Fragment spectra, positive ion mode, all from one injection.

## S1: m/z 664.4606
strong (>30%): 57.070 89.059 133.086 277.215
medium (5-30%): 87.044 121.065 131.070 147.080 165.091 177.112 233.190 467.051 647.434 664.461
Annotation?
The ion is C34H66NO11+. Retention 6.7 min.
Fragment ions: 664.461 precursor; 647.434 C34H63O11+ loss of NH3; 277.215 C18H29O2+; 233.190 C16H25O+; 177.112 C8H17O4+; 165.091 C10H13O2+; 147.080 C10H11O+; 133.086 C6H13O3+; 131.070 C6H11O3+; 121.065 C8H9O+; 89.059 C4H9O2+; 87.044 C4H7O2+; 57.070 C4H9+

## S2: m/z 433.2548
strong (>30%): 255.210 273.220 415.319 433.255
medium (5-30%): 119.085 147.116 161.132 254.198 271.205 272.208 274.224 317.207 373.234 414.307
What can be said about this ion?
Likely formula C23H38O6 ([M+Na]+, ion C23H38NaO6+). Retention 6.9 min.
Fragment ions: 433.255 precursor; 373.234 C21H34NaO4+ loss of C2H4O2; 317.207 C18H30NaO3+ loss of C5H8O3; 273.220 C19H29O+ loss of C4H9NaO5; 271.205 C19H27O+ loss of C4H11NaO5; 255.210 C19H27+ loss of C4H11NaO6; 161.132 C12H17+; 147.116 C11H15+; 119.085 C9H11+

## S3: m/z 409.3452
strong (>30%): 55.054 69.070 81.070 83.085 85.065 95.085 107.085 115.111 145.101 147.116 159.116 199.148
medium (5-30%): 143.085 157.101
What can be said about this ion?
Likely formula C29H48O3 ([M+H-2H2O]+, ion C29H45O+). Retention 7.1 min.
Fragment ions: 199.148 C15H19+; 159.116 C12H15+; 157.101 C12H13+; 147.116 C11H15+; 145.101 C11H13+; 143.085 C11H11+; 115.111 C7H15O+; 107.085 C8H11+; 95.085 C7H11+; 85.065 C5H9O+; 83.085 C6H11+; 81.070 C6H9+; 69.070 C5H9+; 55.054 C4H7+

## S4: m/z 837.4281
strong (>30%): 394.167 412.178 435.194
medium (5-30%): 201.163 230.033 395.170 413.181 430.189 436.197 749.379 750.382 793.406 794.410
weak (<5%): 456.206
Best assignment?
Not annotated. Retention 7.3 min.

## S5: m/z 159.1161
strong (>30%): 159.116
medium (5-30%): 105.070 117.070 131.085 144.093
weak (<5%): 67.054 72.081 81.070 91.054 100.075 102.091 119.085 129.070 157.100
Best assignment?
The ion is C12H15+. Retention 7.4 min.
Fragment ions: 159.116 precursor; 144.093 C11H12+•; 131.085 C10H11+ loss of C2H4; 129.070 C10H9+ loss of C2H6; 119.085 C9H11+ loss of C3H4; 117.070 C9H9+ loss of C3H6; 105.070 C8H9+ loss of C4H6; 91.054 C7H7+ loss of C5H8; 81.070 C6H9+ loss of C6H6; 67.054 C5H7+ loss of C7H8

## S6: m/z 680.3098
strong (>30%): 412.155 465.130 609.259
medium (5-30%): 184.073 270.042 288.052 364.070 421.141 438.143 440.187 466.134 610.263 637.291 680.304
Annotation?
No confident match or formula. Retention 7.5 min.

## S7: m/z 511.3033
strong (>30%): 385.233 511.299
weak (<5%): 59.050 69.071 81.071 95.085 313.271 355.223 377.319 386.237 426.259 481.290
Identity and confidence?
Likely formula C29H44O6 ([M+Na]+, ion C29H44NaO6+). Retention 7.6 min.
Possible structures for C29H44O6 [M+Na]+ (probability): 0.34 CC(C)C1=CC(=O)OC1C(O)C(C)C1CCC2C3CC(=O)C4CC(O)C(O)CC4(C)C3CCC12C; 0.66 other
Fragment ions: 511.299 precursor; 385.233 C22H34NaO4+ loss of C7H10O2

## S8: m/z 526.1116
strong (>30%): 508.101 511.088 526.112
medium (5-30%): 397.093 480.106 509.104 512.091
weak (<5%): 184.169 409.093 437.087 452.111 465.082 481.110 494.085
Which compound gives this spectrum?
The ion is C29H20NO9+. Retention 7.7 min.
Fragment ions: 526.112 precursor; 511.088 C28H17NO9+•; 508.101 C29H18NO8+ loss of H2O; 480.106 C28H18NO7+ loss of CH2O2

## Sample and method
Sample origin: Alternaria
Mass spectrometer: Q Exactive
Preparation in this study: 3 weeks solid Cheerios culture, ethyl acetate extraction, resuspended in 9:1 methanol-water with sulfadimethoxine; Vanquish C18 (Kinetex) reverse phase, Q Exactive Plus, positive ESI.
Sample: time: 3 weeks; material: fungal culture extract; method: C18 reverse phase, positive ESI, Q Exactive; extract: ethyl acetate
Data set: Chemical and Genetic Fungal Diversity
